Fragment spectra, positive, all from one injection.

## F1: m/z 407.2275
**M [4–15 %]** 322.8163, 164.9674 [C4H5O3S2+], 108.9773 [C2H5OS2+], 106.9614 [C2H3OS2+]
**S [15–50 %]** 182.9779 [C4H7O4S2+]
**Vs [> 50 %]** 136.9724 [C3H5O2S2+]
ID: Ion C20H39O4S2+, likely [M+H]+ of C20H38O4S2; structure open. RT = 11.4 min.
Structure candidates for C20H38O4S2 [M+H]+, most likely first: 0.08 CCCCC(CC)COC(=O)CSSCC(=O)OCC(CC)CCCC; 0.05 CC(C)CCCCCOC(=O)CSSCC(=O)OCCCCCC(C)C; 0.04 CCCCCCCCCCCCCCCCOC(=O)CSSCC(=O)O (in silico); 0.03 CC(C)CCC(C)COC(=O)CSSCC(=O)OCC(C)CCC(C)C; 0.03 CCCCC(CCC)OC(=O)CSSCC(=O)OC(CCC)CCCC; 0.77 not listed

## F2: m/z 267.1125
**M [4–15 %]** 192.0809 [C14H10N+ (loss of C2H5NO2)]
**S [15–50 %]** 250.0865 [C16H12NO2+ (loss of NH3)]
**Vs [> 50 %]** 267.1129 [C16H15N2O2+ precursor], 224.1070 [C15H14NO+ (loss of HNCO)], 222.0916 [C15H12NO+ (loss of CH3NO)]
ID: Ion C16H15N2O2+, likely [M+H]+ of C16H14N2O2; structure open. Class: Benzazepines. RT = 3.2 min.
Structure candidates for C16H14N2O2 [M+H]+, most likely first: 0.28 5-methoxybenzo[b][1]benzazepine-11-carboxamide, COC1=Cc2ccccc2N(C(N)=O)c2ccccc21; 0.05 COc1ccc2c(c1)C=Cc1ccccc1N2C(N)=O (in silico); 0.04 2-methoxybenzo[b][1]benzazepine-11-carboxamide, COc1ccc2c(c1)N(C(N)=O)c1ccccc1C=C2; 0.63 not listed

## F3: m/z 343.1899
**W [≤ 4 %]** 285.1849 [C19H25O2+ (loss of C2H2O2)], 277.1580 [C20H21O+ (loss of CH6O3)]
**M [4–15 %]** 325.1798 [C21H25O3+ (loss of H2O)], 307.1691 [C21H23O2+ (loss of 2 H2O)], 289.1584 [C21H21O+ (loss of 3 H2O)], 279.1744 [C20H23O+ (loss of CH2O2 + H2O)], 267.1743 [C19H23O+ (loss of C2H4O3)], 266.1666 [C19H22O+•], 265.1586 [C19H21O+ (loss of C2H6O3)], 239.1429 [C17H19O+], 237.1272 [C17H17O+], 223.1117 [C16H15O+], 173.0960 [C12H13O+], 171.0804 [C12H11O+], 135.0804 [C9H11O+], 121.0647 [C8H9O+]
**S [15–50 %]** 147.0805 [C10H11O+]
**Vs [> 50 %]** 343.1901 [C21H27O4+ precursor]
ID: The ion is C21H27O4+. RT = 3.0 min

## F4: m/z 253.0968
**M [4–15 %]** 180.0808 [C13H10N+ (loss of C2H3NO2)]
**S [15–50 %]** 253.0974 [C15H13N2O2+ precursor], 210.0915 [C14H12NO+ (loss of HNCO)], 208.0758 [C14H10NO+ (loss of CH3NO)]
**Vs [> 50 %]** 236.0706 [C15H10NO2+ (loss of NH3)]
ID: Ion C15H13N2O2+, likely [M+H]+ of C15H12N2O2; structure open. RT = 2.9 min

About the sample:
Sample origin: Homo sapiens
Mass spectrometer: LTQ Velos ETD
Method: LC-MS/MS lipidomics, positive mode
Clinical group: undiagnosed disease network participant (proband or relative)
Material: blood plasma
Study: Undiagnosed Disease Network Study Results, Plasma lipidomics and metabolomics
